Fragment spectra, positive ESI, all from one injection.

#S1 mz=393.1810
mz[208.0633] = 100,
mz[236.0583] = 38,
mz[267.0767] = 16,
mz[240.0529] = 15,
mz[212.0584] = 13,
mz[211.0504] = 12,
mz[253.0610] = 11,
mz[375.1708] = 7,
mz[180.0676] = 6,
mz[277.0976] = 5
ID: Best ion formula, uncertain: C23H25N2O4+. Estimated probability 0.60. Eluted at 603 s.
Annotated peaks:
208.0633: C13H8N2O+•
211.0504: C12H7N2O2+ (C11H18O2 lost)
212.0584: C12H8N2O2+•
236.0583: C14H8N2O2+•
240.0529: C13H8N2O3+•
253.0610: C14H9N2O3+ (C9H16O lost)
267.0767: C15H11N2O3+ (C8H14O lost)
277.0976: C17H13N2O2+ (C6H12O2 lost)
375.1708: C23H23N2O3+ (H2O lost)

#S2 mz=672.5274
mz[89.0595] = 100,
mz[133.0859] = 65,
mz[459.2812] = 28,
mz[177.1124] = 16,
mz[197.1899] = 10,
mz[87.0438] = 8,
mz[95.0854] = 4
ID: Ion C34H74NO11+, likely [M+NH4]+ of C34H70O11; structure open. Class: Organooxygen compounds. Estimated probability 0.92. Eluted at 605 s.
Ranked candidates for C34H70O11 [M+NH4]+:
CCCCCCCCCCCCCCOCCOCCOCCOCCOCCOCCOCCOCCOCCOCCO 0.28
CCCCCCCCCCCCC(C)OCCOCCOCCOCCOCCOCCOCCOCCOCCOCCO (in silico) 0.05
other 0.67
Annotated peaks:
87.0438: C4H7O2+
89.0595: C4H9O2+
133.0859: C6H13O3+
177.1124: C8H17O4+
197.1899: C13H25O+
459.2812: C20H43O11+

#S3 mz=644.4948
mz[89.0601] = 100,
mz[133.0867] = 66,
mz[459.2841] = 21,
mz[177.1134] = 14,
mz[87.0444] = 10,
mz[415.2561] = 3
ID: Ion C32H70NO11+, likely [M+NH4]+ of C32H66O11; structure open. Class: Organooxygen compounds. Estimated probability 0.90. Eluted at 606 s.
Ranked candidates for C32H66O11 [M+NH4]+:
CCCCCCCCCCCCOCCOCCOCCOCCOCCOCCOCCOCCOCCOCCO 0.37
CC(C)CC(C)CC(CC(C)C)OCCOCCOCCOCCOCCOCCOCCOCCOCCOCCO 0.06
CCCCCCCCCCC(C)OCCOCCOCCOCCOCCOCCOCCOCCOCCOCCO (in silico) 0.04
other 0.53
Annotated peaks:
87.0444: C4H7O2+
89.0601: C4H9O2+
133.0867: C6H13O3+

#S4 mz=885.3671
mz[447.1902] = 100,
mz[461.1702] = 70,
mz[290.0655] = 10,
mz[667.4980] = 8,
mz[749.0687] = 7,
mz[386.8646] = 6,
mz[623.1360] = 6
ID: No confident match or formula. Eluted at 606 s.

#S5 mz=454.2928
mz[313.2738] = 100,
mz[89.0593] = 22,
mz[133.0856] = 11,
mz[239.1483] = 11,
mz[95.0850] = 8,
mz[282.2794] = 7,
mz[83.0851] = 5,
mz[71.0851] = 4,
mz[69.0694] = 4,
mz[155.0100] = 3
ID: lysophosphatidylethanolamine; LPE 16:0; C21H44NO7P; [M+H]+. Branching and the place of the chain on the backbone are not determined. Eluted at 607 s.
Annotated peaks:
69.0694: C5H9+
71.0851: C5H11+
83.0851: C6H11+
89.0593: C4H9O2+
95.0850: C7H11+
133.0856: C6H13O3+
282.2794: C18H36NO+ (C3H9O6P lost)
313.2738: C19H37O3+ (C2H8NO4P lost)

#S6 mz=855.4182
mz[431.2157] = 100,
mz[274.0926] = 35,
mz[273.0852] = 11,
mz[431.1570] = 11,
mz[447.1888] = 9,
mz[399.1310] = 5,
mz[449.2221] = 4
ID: No annotation. Eluted at 607 s.

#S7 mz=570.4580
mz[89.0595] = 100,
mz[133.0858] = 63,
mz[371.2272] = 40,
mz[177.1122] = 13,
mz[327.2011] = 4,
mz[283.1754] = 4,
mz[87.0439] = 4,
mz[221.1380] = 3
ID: Ion C29H64NO9+, likely [M+NH4]+ of C29H60O9; structure open. Class: Organooxygen compounds. Estimated probability 0.96. Eluted at 609 s.
Ranked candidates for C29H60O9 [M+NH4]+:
CCCCCCCCCCCC(C)OCCOCCOCCOCCOCCOCCOCCOCCO 0.26
CCCCCCCCCCCCCOCCOCCOCCOCCOCCOCCOCCOCCO 0.14
CCCCCCCCCCC(CC)OCCOCCOCCOCCOCCOCCOCCOCCO (in silico) 0.04
CCCCCCC(CCCCCC)OCCOCCOCCOCCOCCOCCOCCOCCO (in silico) 0.03
other 0.53
Annotated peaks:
89.0595: C4H9O2+
133.0858: C6H13O3+
177.1122: C8H17O4+
283.1754: C12H27O7+
327.2011: C14H31O8+
371.2272: C16H35O9+ (C13H29N lost)

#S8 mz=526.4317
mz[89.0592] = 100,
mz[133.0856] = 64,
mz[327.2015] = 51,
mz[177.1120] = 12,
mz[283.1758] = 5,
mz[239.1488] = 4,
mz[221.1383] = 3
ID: Ion C27H60NO8+, likely [M+NH4]+ of C27H56O8; structure open. Estimated probability 0.99. Eluted at 609 s.
Ranked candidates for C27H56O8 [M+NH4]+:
CCCCCCCCCCCCCOCCOCCOCCOCCOCCOCCOCCO 0.19
CCCCCCCCCCCC(C)OCCOCCOCCOCCOCCOCCOCCO (in silico) 0.10
other 0.71
Annotated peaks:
239.1488: C10H23O6+
283.1758: C12H27O7+
327.2015: C14H31O8+ (C13H29N lost)

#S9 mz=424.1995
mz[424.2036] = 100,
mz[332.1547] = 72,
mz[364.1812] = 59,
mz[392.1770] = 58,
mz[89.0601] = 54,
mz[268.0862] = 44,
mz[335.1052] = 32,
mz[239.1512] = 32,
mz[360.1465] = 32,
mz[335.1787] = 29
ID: Unassigned. Eluted at 612 s.

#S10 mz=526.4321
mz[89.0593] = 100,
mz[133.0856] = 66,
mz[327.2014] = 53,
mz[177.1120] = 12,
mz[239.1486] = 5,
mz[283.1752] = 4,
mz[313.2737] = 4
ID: Ion C27H60NO8+, likely [M+NH4]+ of C27H56O8; structure open. Class: Organooxygen compounds. Estimated probability 0.99. Eluted at 614 s.
Ranked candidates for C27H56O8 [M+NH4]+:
CCCCCCCCCCCCCOCCOCCOCCOCCOCCOCCOCCO 0.19
CCCCCCCCCCCC(C)OCCOCCOCCOCCOCCOCCOCCO (in silico) 0.10
other 0.71
Annotated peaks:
239.1486: C10H23O6+
283.1752: C12H27O7+
327.2014: C14H31O8+ (C13H29N lost)

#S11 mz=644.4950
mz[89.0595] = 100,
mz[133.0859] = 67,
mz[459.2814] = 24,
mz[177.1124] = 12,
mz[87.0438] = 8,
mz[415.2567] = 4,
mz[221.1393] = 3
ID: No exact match. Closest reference: Polidocanol, CCCCCCCCCCCCOCCOCCOCCOCCOCCOCCOCCOCCOCCO ([M+NH4]+ 600.4681), shifted by +44.0262 (+C2H4O). That gives C32H66O11 ([M+NH4]+). The link is tentative. Eluted at 614 s.
Annotated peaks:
87.0438: C4H7O2+
89.0595: C4H9O2+
133.0859: C6H13O3+
177.1124: C8H17O4+
459.2814: C20H43O11+ (C12H27N lost)

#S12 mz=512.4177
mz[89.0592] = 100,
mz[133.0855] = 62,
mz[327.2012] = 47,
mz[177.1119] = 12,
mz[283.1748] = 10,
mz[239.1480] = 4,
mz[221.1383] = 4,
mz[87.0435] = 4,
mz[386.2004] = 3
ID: Ion C26H58NO8+, likely [M+NH4]+ of C26H54O8; structure open. Estimated probability 0.96. Eluted at 617 s.
Ranked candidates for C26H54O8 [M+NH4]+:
Dodecylheptaglycol, CCCCCCCCCCCCOCCOCCOCCOCCOCCOCCOCCO 0.30
CCCCCCCCCCC(C)OCCOCCOCCOCCOCCOCCOCCO (in silico) 0.05
other 0.65
Annotated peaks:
89.0592: C4H9O2+
133.0855: C6H13O3+
177.1119: C8H17O4+
239.1480: C10H23O6+
283.1748: C12H27O7+
327.2012: C14H31O8+ (C12H27N lost)

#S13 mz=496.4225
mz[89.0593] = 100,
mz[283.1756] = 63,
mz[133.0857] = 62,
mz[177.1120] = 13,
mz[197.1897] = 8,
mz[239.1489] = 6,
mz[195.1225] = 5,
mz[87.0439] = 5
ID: Ion C26H58NO7+, likely [M+NH4]+ of C26H54O7; structure open. Estimated probability 0.92. Eluted at 617 s.
Ranked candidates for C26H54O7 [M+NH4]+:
3,6,9,12,15,18-Hexaoxadotriacontan-1-ol, CCCCCCCCCCCCCCOCCOCCOCCOCCOCCOCCO 0.30
CCCCCCCCCCCCC(C)OCCOCCOCCOCCOCCOCCO (in silico) 0.07
other 0.63
Annotated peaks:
87.0439: C4H7O2+
195.1225: C8H19O5+
197.1897: C13H25O+
239.1489: C10H23O6+
283.1756: C12H27O7+

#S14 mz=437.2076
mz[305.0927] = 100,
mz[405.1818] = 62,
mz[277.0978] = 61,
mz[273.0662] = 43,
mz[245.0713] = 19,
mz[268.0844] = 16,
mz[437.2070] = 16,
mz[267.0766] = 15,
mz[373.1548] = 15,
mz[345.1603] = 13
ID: Ion C25H29N2O5+, likely [M+H]+ of C25H28N2O5; structure open. Estimated probability 0.75. Eluted at 617 s.
Annotated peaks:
245.0713: C16H9N2O+ (C9H20O4 lost)
267.0766: C15H11N2O3+ (C10H18O2 lost)
268.0844: C15H12N2O3+•
277.0978: C17H13N2O2+ (C8H16O3 lost)
305.0927: C18H13N2O3+ (C7H16O2 lost)
345.1603: C22H21N2O2+ (C3H8O3 lost)
373.1548: C23H21N2O3+ (C2H8O2 lost)
405.1818: C24H25N2O4+ (CH4O lost)
437.2070: C25H29N2O5+ (precursor)

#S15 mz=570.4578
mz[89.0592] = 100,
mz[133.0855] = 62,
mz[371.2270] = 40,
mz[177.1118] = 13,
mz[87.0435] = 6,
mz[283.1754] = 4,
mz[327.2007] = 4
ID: Ion C29H64NO9+, likely [M+NH4]+ of C29H60O9; structure open. Class: Organooxygen compounds. Estimated probability 0.96. Eluted at 620 s.
Ranked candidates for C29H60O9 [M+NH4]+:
CCCCCCCCCCCC(C)OCCOCCOCCOCCOCCOCCOCCOCCO 0.26
CCCCCCCCCCCCCOCCOCCOCCOCCOCCOCCOCCOCCO 0.14
CCCCCCCCCCC(CC)OCCOCCOCCOCCOCCOCCOCCOCCO (in silico) 0.04
CCCCCCC(CCCCCC)OCCOCCOCCOCCOCCOCCOCCOCCO (in silico) 0.03
other 0.53
Annotated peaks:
87.0435: C4H7O2+
89.0592: C4H9O2+
133.0855: C6H13O3+
177.1118: C8H17O4+
283.1754: C12H27O7+
371.2270: C16H35O9+ (C13H29N lost)

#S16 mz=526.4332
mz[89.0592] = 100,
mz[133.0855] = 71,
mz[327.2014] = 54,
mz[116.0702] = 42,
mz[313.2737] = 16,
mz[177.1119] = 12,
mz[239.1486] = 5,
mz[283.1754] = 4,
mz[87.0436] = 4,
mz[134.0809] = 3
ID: The ion is C27H60NO8+. Class: Organooxygen compounds. Estimated probability 0.97. Eluted at 621 s.
Annotated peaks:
239.1486: C10H23O6+
283.1754: C12H27O7+
327.2014: C14H31O8+ (C13H29N lost)

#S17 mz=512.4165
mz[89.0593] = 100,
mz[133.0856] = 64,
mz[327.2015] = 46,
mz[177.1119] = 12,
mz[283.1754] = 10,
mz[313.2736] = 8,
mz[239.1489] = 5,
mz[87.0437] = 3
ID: Ion C26H58NO8+, likely [M+NH4]+ of C26H54O8; structure open. Estimated probability 0.96. Eluted at 622 s.
Ranked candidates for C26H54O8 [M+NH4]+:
Dodecylheptaglycol, CCCCCCCCCCCCOCCOCCOCCOCCOCCOCCOCCO 0.30
CCCCCCCCCCC(C)OCCOCCOCCOCCOCCOCCOCCO (in silico) 0.05
other 0.65
Annotated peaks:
89.0593: C4H9O2+
133.0856: C6H13O3+
177.1119: C8H17O4+
239.1489: C10H23O6+
283.1754: C12H27O7+
327.2015: C14H31O8+ (C12H27N lost)

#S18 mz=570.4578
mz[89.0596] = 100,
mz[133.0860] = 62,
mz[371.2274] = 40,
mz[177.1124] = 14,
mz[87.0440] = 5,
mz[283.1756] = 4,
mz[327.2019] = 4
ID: Ion C29H64NO9+, likely [M+NH4]+ of C29H60O9; structure open. Estimated probability 0.96. Eluted at 625 s.
Ranked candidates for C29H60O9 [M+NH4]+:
CCCCCCCCCCCC(C)OCCOCCOCCOCCOCCOCCOCCOCCO 0.26
CCCCCCCCCCCCCOCCOCCOCCOCCOCCOCCOCCOCCO 0.14
CCCCCCCCCCC(CC)OCCOCCOCCOCCOCCOCCOCCOCCO (in silico) 0.04
CCCCCCC(CCCCCC)OCCOCCOCCOCCOCCOCCOCCOCCO (in silico) 0.03
other 0.53
Annotated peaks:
87.0440: C4H7O2+
89.0596: C4H9O2+
133.0860: C6H13O3+
177.1124: C8H17O4+
283.1756: C12H27O7+
371.2274: C16H35O9+ (C13H29N lost)

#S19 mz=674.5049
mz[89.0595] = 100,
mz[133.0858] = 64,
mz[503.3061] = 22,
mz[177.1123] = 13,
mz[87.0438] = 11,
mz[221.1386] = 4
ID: Ion C33H72NO12+, likely [M+NH4]+ of C33H68O12; structure open. Class: Organooxygen compounds. Estimated probability 0.95. Eluted at 625 s.
Ranked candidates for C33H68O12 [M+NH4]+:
CCCCCCCCCCCOCCOCCOCCOCCOCCOCCOCCOCCOCCOCCOCCO 0.26
CCCCCCCCCC(C)OCCOCCOCCOCCOCCOCCOCCOCCOCCOCCOCCO (in silico) 0.04
other 0.70
Annotated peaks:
87.0438: C4H7O2+
89.0595: C4H9O2+
133.0858: C6H13O3+
177.1123: C8H17O4+
221.1386: C10H21O5+
503.3061: C22H47O12+ (C11H25N lost)

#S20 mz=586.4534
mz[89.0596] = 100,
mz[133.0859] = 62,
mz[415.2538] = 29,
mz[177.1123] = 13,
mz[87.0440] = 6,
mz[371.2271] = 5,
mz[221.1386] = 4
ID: Ion C29H64NO10+, likely [M+NH4]+ of C29H60O10; structure open. Class: Organooxygen compounds. Estimated probability 0.97. Eluted at 627 s.
Ranked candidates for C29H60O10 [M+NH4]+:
CCCCCCCCCCCOCCOCCOCCOCCOCCOCCOCCOCCOCCO 0.17
CCCCCCCCCC(C)OCCOCCOCCOCCOCCOCCOCCOCCOCCO (in silico) 0.05
other 0.78
Annotated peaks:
87.0440: C4H7O2+
89.0596: C4H9O2+
133.0859: C6H13O3+
177.1123: C8H17O4+
371.2271: C16H35O9+
415.2538: C18H39O10+ (C11H25N lost)

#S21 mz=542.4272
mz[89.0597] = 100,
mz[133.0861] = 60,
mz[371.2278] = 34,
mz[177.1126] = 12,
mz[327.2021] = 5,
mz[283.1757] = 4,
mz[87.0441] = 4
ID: Ion C27H60NO9+, likely [M+NH4]+ of C27H56O9; structure open. Estimated probability 0.99. Eluted at 627 s.
Ranked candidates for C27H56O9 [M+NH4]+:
CCCCCCCCCCCOCCOCCOCCOCCOCCOCCOCCOCCO 0.18
CCCCCCCCCC(C)OCCOCCOCCOCCOCCOCCOCCOCCO (in silico) 0.10
CCCCCCCCC(CC)OCCOCCOCCOCCOCCOCCOCCOCCO (in silico) 0.04
other 0.68
Annotated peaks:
89.0597: C4H9O2+
133.0861: C6H13O3+
177.1126: C8H17O4+
283.1757: C12H27O7+
327.2021: C14H31O8+
371.2278: C16H35O9+ (C11H25N lost)

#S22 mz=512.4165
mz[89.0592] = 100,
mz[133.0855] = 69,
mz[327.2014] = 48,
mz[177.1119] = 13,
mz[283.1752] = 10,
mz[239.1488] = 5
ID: Ion C26H58NO8+, likely [M+NH4]+ of C26H54O8; structure open. Estimated probability 0.96. Eluted at 628 s.
Ranked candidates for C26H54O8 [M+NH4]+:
Dodecylheptaglycol, CCCCCCCCCCCCOCCOCCOCCOCCOCCOCCOCCO 0.30
CCCCCCCCCCC(C)OCCOCCOCCOCCOCCOCCOCCO (in silico) 0.05
other 0.65
Annotated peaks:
89.0592: C4H9O2+
133.0855: C6H13O3+
177.1119: C8H17O4+
239.1488: C10H23O6+
283.1752: C12H27O7+
327.2014: C14H31O8+ (C12H27N lost)

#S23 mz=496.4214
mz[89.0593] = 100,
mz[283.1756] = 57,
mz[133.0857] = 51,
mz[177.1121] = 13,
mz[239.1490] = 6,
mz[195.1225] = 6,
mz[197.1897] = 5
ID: Ion C26H58NO7+, likely [M+NH4]+ of C26H54O7; structure open. Estimated probability 0.92. Eluted at 628 s.
Ranked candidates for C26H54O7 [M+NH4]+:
3,6,9,12,15,18-Hexaoxadotriacontan-1-ol, CCCCCCCCCCCCCCOCCOCCOCCOCCOCCOCCO 0.30
CCCCCCCCCCCCC(C)OCCOCCOCCOCCOCCOCCO (in silico) 0.07
other 0.63
Annotated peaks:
195.1225: C8H19O5+
197.1897: C13H25O+
239.1490: C10H23O6+
283.1756: C12H27O7+

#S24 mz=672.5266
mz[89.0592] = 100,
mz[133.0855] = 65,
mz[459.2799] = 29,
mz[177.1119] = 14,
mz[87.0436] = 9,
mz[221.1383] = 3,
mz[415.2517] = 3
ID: Ion C34H74NO11+, likely [M+NH4]+ of C34H70O11; structure open. Estimated probability 0.93. Eluted at 628 s.
Ranked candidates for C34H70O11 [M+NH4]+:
CCCCCCCCCCCCCCOCCOCCOCCOCCOCCOCCOCCOCCOCCOCCO 0.28
CCCCCCCCCCCCC(C)OCCOCCOCCOCCOCCOCCOCCOCCOCCOCCO (in silico) 0.05
other 0.67
Annotated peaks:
87.0436: C4H7O2+
89.0592: C4H9O2+
133.0855: C6H13O3+
177.1119: C8H17O4+
459.2799: C20H43O11+

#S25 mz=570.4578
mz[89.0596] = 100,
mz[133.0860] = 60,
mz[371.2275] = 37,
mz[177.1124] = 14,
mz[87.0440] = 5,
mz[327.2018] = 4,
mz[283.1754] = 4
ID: Ion C29H64NO9+, likely [M+NH4]+ of C29H60O9; structure open. Estimated probability 0.96. Eluted at 629 s.
Ranked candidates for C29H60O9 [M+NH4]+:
CCCCCCCCCCCC(C)OCCOCCOCCOCCOCCOCCOCCOCCO 0.26
CCCCCCCCCCCCCOCCOCCOCCOCCOCCOCCOCCOCCO 0.14
CCCCCCCCCCC(CC)OCCOCCOCCOCCOCCOCCOCCOCCO (in silico) 0.04
CCCCCCC(CCCCCC)OCCOCCOCCOCCOCCOCCOCCOCCO (in silico) 0.03
other 0.53
Annotated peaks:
87.0440: C4H7O2+
89.0596: C4H9O2+
133.0860: C6H13O3+
177.1124: C8H17O4+
371.2275: C16H35O9+ (C13H29N lost)

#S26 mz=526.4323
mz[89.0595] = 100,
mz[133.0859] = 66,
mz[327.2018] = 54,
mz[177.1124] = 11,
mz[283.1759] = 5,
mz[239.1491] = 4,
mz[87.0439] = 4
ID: Ion C27H60NO8+, likely [M+NH4]+ of C27H56O8; structure open. Class: Organooxygen compounds. Estimated probability 0.99. Eluted at 631 s.
Ranked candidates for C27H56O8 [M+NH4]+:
CCCCCCCCCCCCCOCCOCCOCCOCCOCCOCCOCCO 0.19
CCCCCCCCCCCC(C)OCCOCCOCCOCCOCCOCCOCCO (in silico) 0.10
other 0.71
Annotated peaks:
239.1491: C10H23O6+
283.1759: C12H27O7+
327.2018: C14H31O8+ (C13H29N lost)

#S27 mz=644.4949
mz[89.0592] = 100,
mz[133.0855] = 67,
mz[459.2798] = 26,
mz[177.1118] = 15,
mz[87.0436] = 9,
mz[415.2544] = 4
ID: Ion C32H70NO11+, likely [M+NH4]+ of C32H66O11; structure open. Estimated probability 0.90. Eluted at 631 s.
Ranked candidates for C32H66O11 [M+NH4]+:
CCCCCCCCCCCCOCCOCCOCCOCCOCCOCCOCCOCCOCCOCCO 0.37
CC(C)CC(C)CC(CC(C)C)OCCOCCOCCOCCOCCOCCOCCOCCOCCOCCO 0.06
CCCCCCCCCCC(C)OCCOCCOCCOCCOCCOCCOCCOCCOCCOCCO (in silico) 0.04
other 0.53
Annotated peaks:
87.0436: C4H7O2+
89.0592: C4H9O2+
133.0855: C6H13O3+
177.1118: C8H17O4+
459.2798: C20H43O11+ (C12H27N lost)

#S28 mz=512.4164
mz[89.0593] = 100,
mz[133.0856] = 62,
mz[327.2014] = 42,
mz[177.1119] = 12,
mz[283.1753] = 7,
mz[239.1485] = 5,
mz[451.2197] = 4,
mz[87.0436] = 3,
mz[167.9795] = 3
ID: Ion C26H58NO8+, likely [M+NH4]+ of C26H54O8; structure open. Estimated probability 0.96. Eluted at 632 s.
Ranked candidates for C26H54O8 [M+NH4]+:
Dodecylheptaglycol, CCCCCCCCCCCCOCCOCCOCCOCCOCCOCCOCCO 0.30
CCCCCCCCCCC(C)OCCOCCOCCOCCOCCOCCOCCO (in silico) 0.05
other 0.65
Annotated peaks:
89.0593: C4H9O2+
133.0856: C6H13O3+
177.1119: C8H17O4+
239.1485: C10H23O6+
283.1753: C12H27O7+
327.2014: C14H31O8+ (C12H27N lost)

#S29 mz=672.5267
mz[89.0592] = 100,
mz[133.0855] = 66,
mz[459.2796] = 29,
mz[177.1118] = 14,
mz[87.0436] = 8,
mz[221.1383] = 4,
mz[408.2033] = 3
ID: Ion C34H74NO11+, likely [M+NH4]+ of C34H70O11; structure open. Estimated probability 0.93. Eluted at 633 s.
Ranked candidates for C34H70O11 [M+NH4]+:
CCCCCCCCCCCCCCOCCOCCOCCOCCOCCOCCOCCOCCOCCOCCO 0.28
CCCCCCCCCCCCC(C)OCCOCCOCCOCCOCCOCCOCCOCCOCCOCCO (in silico) 0.05
other 0.67
Annotated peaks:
87.0436: C4H7O2+
89.0592: C4H9O2+
133.0855: C6H13O3+
177.1118: C8H17O4+
459.2796: C20H43O11+

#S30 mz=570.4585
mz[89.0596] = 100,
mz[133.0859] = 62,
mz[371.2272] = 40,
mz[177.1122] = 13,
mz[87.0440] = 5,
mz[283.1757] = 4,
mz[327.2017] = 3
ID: Ion C29H64NO9+, likely [M+NH4]+ of C29H60O9; structure open. Estimated probability 0.96. Eluted at 635 s.
Ranked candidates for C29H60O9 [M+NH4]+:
CCCCCCCCCCCC(C)OCCOCCOCCOCCOCCOCCOCCOCCO 0.26
CCCCCCCCCCCCCOCCOCCOCCOCCOCCOCCOCCOCCO 0.14
CCCCCCCCCCC(CC)OCCOCCOCCOCCOCCOCCOCCOCCO (in silico) 0.04
CCCCCCC(CCCCCC)OCCOCCOCCOCCOCCOCCOCCOCCO (in silico) 0.03
other 0.53
Annotated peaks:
87.0440: C4H7O2+
89.0596: C4H9O2+
133.0859: C6H13O3+
177.1122: C8H17O4+
283.1757: C12H27O7+
371.2272: C16H35O9+ (C13H29N lost)

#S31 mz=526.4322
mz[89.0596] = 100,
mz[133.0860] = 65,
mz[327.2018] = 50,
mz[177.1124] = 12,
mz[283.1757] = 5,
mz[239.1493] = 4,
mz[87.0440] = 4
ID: Ion C27H60NO8+, likely [M+NH4]+ of C27H56O8; structure open. Class: Organooxygen compounds. Estimated probability 0.99. Eluted at 635 s.
Ranked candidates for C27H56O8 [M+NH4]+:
CCCCCCCCCCCCCOCCOCCOCCOCCOCCOCCOCCO 0.19
CCCCCCCCCCCC(C)OCCOCCOCCOCCOCCOCCOCCO (in silico) 0.10
other 0.71
Annotated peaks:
239.1493: C10H23O6+
283.1757: C12H27O7+
327.2018: C14H31O8+ (C13H29N lost)

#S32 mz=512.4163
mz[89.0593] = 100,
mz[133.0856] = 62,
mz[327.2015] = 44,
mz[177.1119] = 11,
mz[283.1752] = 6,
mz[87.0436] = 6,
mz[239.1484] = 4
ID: Ion C26H58NO8+, likely [M+NH4]+ of C26H54O8; structure open. Estimated probability 0.96. Eluted at 637 s.
Ranked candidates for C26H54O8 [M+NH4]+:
Dodecylheptaglycol, CCCCCCCCCCCCOCCOCCOCCOCCOCCOCCOCCO 0.30
CCCCCCCCCCC(C)OCCOCCOCCOCCOCCOCCOCCO (in silico) 0.05
other 0.65
Annotated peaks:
87.0436: C4H7O2+
89.0593: C4H9O2+
133.0856: C6H13O3+
177.1119: C8H17O4+
239.1484: C10H23O6+
283.1752: C12H27O7+
327.2015: C14H31O8+ (C12H27N lost)

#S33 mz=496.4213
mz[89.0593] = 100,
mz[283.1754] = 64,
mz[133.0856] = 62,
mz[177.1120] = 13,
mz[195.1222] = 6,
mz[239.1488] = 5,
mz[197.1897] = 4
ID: Ion C26H58NO7+, likely [M+NH4]+ of C26H54O7; structure open. Class: Organooxygen compounds. Estimated probability 0.92. Eluted at 637 s.
Ranked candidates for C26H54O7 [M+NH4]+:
3,6,9,12,15,18-Hexaoxadotriacontan-1-ol, CCCCCCCCCCCCCCOCCOCCOCCOCCOCCOCCO 0.30
CCCCCCCCCCCCC(C)OCCOCCOCCOCCOCCOCCO (in silico) 0.07
other 0.63
Annotated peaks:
195.1222: C8H19O5+
239.1488: C10H23O6+
283.1754: C12H27O7+

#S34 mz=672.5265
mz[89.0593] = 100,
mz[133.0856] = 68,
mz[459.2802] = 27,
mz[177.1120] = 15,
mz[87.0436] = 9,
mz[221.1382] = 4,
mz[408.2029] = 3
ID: Ion C34H74NO11+, likely [M+NH4]+ of C34H70O11; structure open. Estimated probability 0.93. Eluted at 637 s.
Ranked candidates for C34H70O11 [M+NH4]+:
CCCCCCCCCCCCCCOCCOCCOCCOCCOCCOCCOCCOCCOCCOCCO 0.28
CCCCCCCCCCCCC(C)OCCOCCOCCOCCOCCOCCOCCOCCOCCOCCO (in silico) 0.05
other 0.67
Annotated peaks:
87.0436: C4H7O2+
89.0593: C4H9O2+
133.0856: C6H13O3+
177.1120: C8H17O4+
459.2802: C20H43O11+

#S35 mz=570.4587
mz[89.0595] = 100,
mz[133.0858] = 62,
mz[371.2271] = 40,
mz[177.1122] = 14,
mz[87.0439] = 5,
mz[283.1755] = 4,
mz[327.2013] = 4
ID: Ion C29H64NO9+, likely [M+NH4]+ of C29H60O9; structure open. Class: Organooxygen compounds. Estimated probability 0.96. Eluted at 639 s.
Ranked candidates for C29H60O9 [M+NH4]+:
CCCCCCCCCCCC(C)OCCOCCOCCOCCOCCOCCOCCOCCO 0.26
CCCCCCCCCCCCCOCCOCCOCCOCCOCCOCCOCCOCCO 0.14
CCCCCCCCCCC(CC)OCCOCCOCCOCCOCCOCCOCCOCCO (in silico) 0.04
CCCCCCC(CCCCCC)OCCOCCOCCOCCOCCOCCOCCOCCO (in silico) 0.03
other 0.53
Annotated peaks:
87.0439: C4H7O2+
89.0595: C4H9O2+
133.0858: C6H13O3+
177.1122: C8H17O4+
283.1755: C12H27O7+
371.2271: C16H35O9+ (C13H29N lost)

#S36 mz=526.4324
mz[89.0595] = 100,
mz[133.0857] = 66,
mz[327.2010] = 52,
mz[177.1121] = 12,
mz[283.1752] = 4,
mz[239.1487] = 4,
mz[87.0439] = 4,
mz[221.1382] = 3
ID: Ion C27H60NO8+, likely [M+NH4]+ of C27H56O8; structure open. Class: Organooxygen compounds. Estimated probability 0.99. Eluted at 639 s.
Ranked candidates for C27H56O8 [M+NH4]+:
CCCCCCCCCCCCCOCCOCCOCCOCCOCCOCCOCCO 0.19
CCCCCCCCCCCC(C)OCCOCCOCCOCCOCCOCCOCCO (in silico) 0.10
other 0.71
Annotated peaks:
239.1487: C10H23O6+
283.1752: C12H27O7+
327.2010: C14H31O8+ (C13H29N lost)

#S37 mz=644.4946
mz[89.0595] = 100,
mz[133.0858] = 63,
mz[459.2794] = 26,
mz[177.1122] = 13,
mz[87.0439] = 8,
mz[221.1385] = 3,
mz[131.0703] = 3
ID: Ion C32H70NO11+, likely [M+NH4]+ of C32H66O11; structure open. Estimated probability 0.90. Eluted at 642 s.
Ranked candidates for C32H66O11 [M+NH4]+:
CCCCCCCCCCCCOCCOCCOCCOCCOCCOCCOCCOCCOCCOCCO 0.37
CC(C)CC(C)CC(CC(C)C)OCCOCCOCCOCCOCCOCCOCCOCCOCCOCCO 0.06
CCCCCCCCCCC(C)OCCOCCOCCOCCOCCOCCOCCOCCOCCOCCO (in silico) 0.04
other 0.53
Annotated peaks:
87.0439: C4H7O2+
89.0595: C4H9O2+
133.0858: C6H13O3+
177.1122: C8H17O4+
459.2794: C20H43O11+ (C12H27N lost)

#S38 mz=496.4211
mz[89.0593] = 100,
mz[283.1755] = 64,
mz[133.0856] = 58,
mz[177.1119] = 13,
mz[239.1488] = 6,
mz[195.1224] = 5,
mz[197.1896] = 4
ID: Ion C26H58NO7+, likely [M+NH4]+ of C26H54O7; structure open. Estimated probability 0.92. Eluted at 643 s.
Ranked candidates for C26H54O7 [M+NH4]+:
3,6,9,12,15,18-Hexaoxadotriacontan-1-ol, CCCCCCCCCCCCCCOCCOCCOCCOCCOCCOCCO 0.30
CCCCCCCCCCCCC(C)OCCOCCOCCOCCOCCOCCO (in silico) 0.07
other 0.63
Annotated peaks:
195.1224: C8H19O5+
239.1488: C10H23O6+
283.1755: C12H27O7+

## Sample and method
Sample origin: Amycolatopsis japonicum
MS platform: Orbitrap ID-X
Preparation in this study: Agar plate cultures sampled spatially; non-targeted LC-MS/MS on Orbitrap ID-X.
Setting: agar plate
Genotype: EDDS gene deletion mutant
Data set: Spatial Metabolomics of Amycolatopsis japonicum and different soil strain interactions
